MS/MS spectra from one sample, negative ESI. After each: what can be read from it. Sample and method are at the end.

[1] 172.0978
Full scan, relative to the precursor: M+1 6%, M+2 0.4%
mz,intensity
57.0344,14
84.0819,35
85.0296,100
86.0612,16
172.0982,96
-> Ion C8H14NO3-, likely [M-H]- of C8H15NO3; structure open. Estimated probability 0.99. Retention time: 10.7 min. CE 37.
Peak formulas, by exact mass: 172.0982: C8H14NO3- (precursor); 86.0612: C4H8NO- loss of C4H6O2; 85.0296: C4H5O2- loss of C4H9NO; 84.0819: C5H10N- loss of C3H4O3; 57.0344: C3H5O-
Chance of each structure for C8H15NO3 [M-H]-: CC(C)(C(=O)O)N1CCOCC1 0.33; other 0.67

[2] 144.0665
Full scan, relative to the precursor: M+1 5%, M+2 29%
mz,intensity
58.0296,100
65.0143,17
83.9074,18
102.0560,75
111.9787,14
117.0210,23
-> Ion C6H10NO3-, likely [M-H]- of C6H11NO3; structure open. Class: Carboxylic acids and derivatives. Estimated probability 0.98. Retention time: 10.6 min. CE 37.
Peak formulas, by exact mass: 102.0560: C4H8NO2- loss of C2H2O; 58.0296: C2H4NO- loss of C4H6O2
Chance of each structure for C6H11NO3 [M-H]-: 4-acetamidobutanoate, CC(=O)NCCCC(=O)O 0.30; 3-acetamidobutanoic acid, CC(=O)NC(C)CC(=O)O 0.12; 2-acetamidobutanoic acid, CCC(NC(C)=O)C(=O)O 0.06; other 0.52

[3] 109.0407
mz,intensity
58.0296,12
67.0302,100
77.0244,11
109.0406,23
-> Ion C5H5N2O-, likely [M-H]- of C5H6N2O; structure open. Estimated probability 0.97. Retention time: 10.6 min. CE 37.
Peak formulas, by exact mass: 109.0406: C5H5N2O- (precursor); 67.0302: C3H3N2- loss of C2H2O
Chance of each structure for C5H6N2O [M-H]-: 1-Acetylimidazole, CC(=O)n1ccnc1 0.16; other 0.84

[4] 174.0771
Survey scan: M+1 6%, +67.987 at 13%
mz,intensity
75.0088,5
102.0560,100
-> Ion C7H12NO4-, likely [M-H]- of C7H13NO4; structure open. Class: Carboxylic acids and derivatives. Estimated probability 0.98. Retention time: 10.6 min. CE 37.
Peak formulas, by exact mass: 102.0560: C4H8NO2- loss of C3H4O2; 75.0088: C2H3O3- loss of C5H9NO

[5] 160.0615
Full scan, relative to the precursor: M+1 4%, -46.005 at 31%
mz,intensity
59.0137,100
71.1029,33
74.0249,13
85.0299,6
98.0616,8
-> The ion is C6H10NO4-. Estimated probability 1.00. Retention time: 10.5 min. CE 37.
Peak formulas, by exact mass: 98.0616: C5H8NO- loss of CH2O3; 85.0299: C4H5O2- loss of C2H5NO2; 74.0249: C2H4NO2- loss of C4H6O2; 59.0137: C2H3O2-

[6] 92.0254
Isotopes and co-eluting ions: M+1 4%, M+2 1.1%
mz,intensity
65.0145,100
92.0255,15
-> Ion C4H2N3-, likely [M-H]- of C4H3N3; structure open. Class: Organonitrogen compounds. Estimated probability 0.99. Retention time: 10.4 min. CE 37.
Peak formulas, by exact mass: 92.0255: C4H2N3- (precursor); 65.0145: C3HN2- loss of HCN
Chance of each structure for C4H3N3 [M-H]-: 2-(aminomethylidene)propanedinitrile, N#CC(C#N)=CN 0.29; 2-aminobut-2-enedinitrile, N#CC=C(N)C#N 0.05; 1H-pyrazole-4-carbonitrile, N#Cc1cn[nH]c1 0.04; other 0.62

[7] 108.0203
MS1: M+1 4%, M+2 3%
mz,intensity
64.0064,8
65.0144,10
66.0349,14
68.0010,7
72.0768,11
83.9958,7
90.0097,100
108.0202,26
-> Ion C4H2N3O-, likely [M-H]- of C4H3N3O; structure open. Estimated probability 0.97. Retention time: 10.6 min. CE 37.
Peak formulas, by exact mass: 108.0202: C4H2N3O- (precursor); 90.0097: C4N3- loss of H2O; 65.0144: C3HN2- loss of HNCO
Chance of each structure for C4H3N3O [M-H]-: 2-[amino(hydroxy)methylidene]propanedinitrile, N#CC(C#N)=C(N)O 0.20; N#CCC(C#N)=NO (in silico) 0.11; 2-[(hydroxyamino)methylidene]propanedinitrile, N#CC(C#N)=CNO 0.07; other 0.62

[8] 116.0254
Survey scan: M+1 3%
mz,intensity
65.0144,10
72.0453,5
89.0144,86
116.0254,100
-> Ion C6H2N3-, likely [M-H]- of C6H3N3; structure open. Estimated probability 0.99. Retention time: 10.7 min. CE 37.
Chance of each structure for C6H3N3 [M-H]-: prop-1-ene-1,1,3-tricarbonitrile, N#CCC=C(C#N)C#N 0.06; 1H-pyrrole-3,4-dicarbonitrile, N#Cc1c[nH]cc1C#N 0.03; 1H-pyrrole-2,3-dicarbonitrile, N#Cc1cc[nH]c1C#N 0.03; other 0.88

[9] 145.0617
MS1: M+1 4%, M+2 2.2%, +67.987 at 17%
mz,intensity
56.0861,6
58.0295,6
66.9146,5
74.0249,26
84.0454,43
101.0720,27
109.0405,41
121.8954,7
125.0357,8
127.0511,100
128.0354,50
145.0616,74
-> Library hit: Glutamine; C5H10N2O3; [M-H]-; C(=O)(O)C(N)CCC(=N)O. The isomer Ala-gly (CC(N)C(=O)NCC(=O)O) fits about as well. Compound class: Organic acids and derivatives > Carboxylic acids and derivatives. Retention time: 10.7 min. CE 37.
Peak formulas, by exact mass: 145.0616: C5H9N2O3- (precursor); 128.0354: C5H6NO3- loss of NH3; 127.0511: C5H7N2O2- loss of H2O; 109.0405: C5H5N2O- loss of 2 H2O; 101.0720: C4H9N2O- loss of CO2; 84.0454: C4H6NO- loss of CH3NO2; 74.0249: C2H4NO2- loss of C3H5NO

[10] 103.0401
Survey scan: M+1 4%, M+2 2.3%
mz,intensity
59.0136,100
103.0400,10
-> The ion is C4H7O3-. Estimated probability 1.00. Retention time: 10.5 min. CE 37.
Peak formulas, by exact mass: 103.0400: C4H7O3- (precursor); 59.0136: C2H3O2- loss of C2H4O

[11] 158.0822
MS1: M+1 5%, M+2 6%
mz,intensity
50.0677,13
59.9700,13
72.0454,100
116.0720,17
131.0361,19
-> Ion C7H12NO3-, likely [M-H]- of C7H13NO3; structure open. Estimated probability 0.96. Retention time: 10.5 min. CE 37.
Peak formulas, by exact mass: 116.0720: C5H10NO2- loss of C2H2O; 72.0454: C3H6NO- loss of C4H6O2

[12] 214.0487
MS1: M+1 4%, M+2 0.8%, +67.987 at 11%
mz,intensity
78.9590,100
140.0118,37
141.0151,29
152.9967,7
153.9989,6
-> The ion is C5H13NO6P-. Class: Glycerophospholipids. Estimated probability 1.00. Retention time: 10.6 min. CE 37.
Peak formulas, by exact mass: 152.9967: C3H6O5P- loss of C2H7NO; 140.0118: C2H7NO4P- loss of C3H6O2; 78.9590: O3P-

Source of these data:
Species: Mus musculus
MS platform: Thermo Q Exactive Plus Orbitrap
Genotype: GLS2 knockout
Time: 60 min after glutamine
Material: primary hepatocytes
Treatment: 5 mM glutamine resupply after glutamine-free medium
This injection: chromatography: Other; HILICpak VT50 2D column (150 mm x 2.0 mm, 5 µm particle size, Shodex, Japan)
Study: GLS2KO vs WT mouse hepatocytes
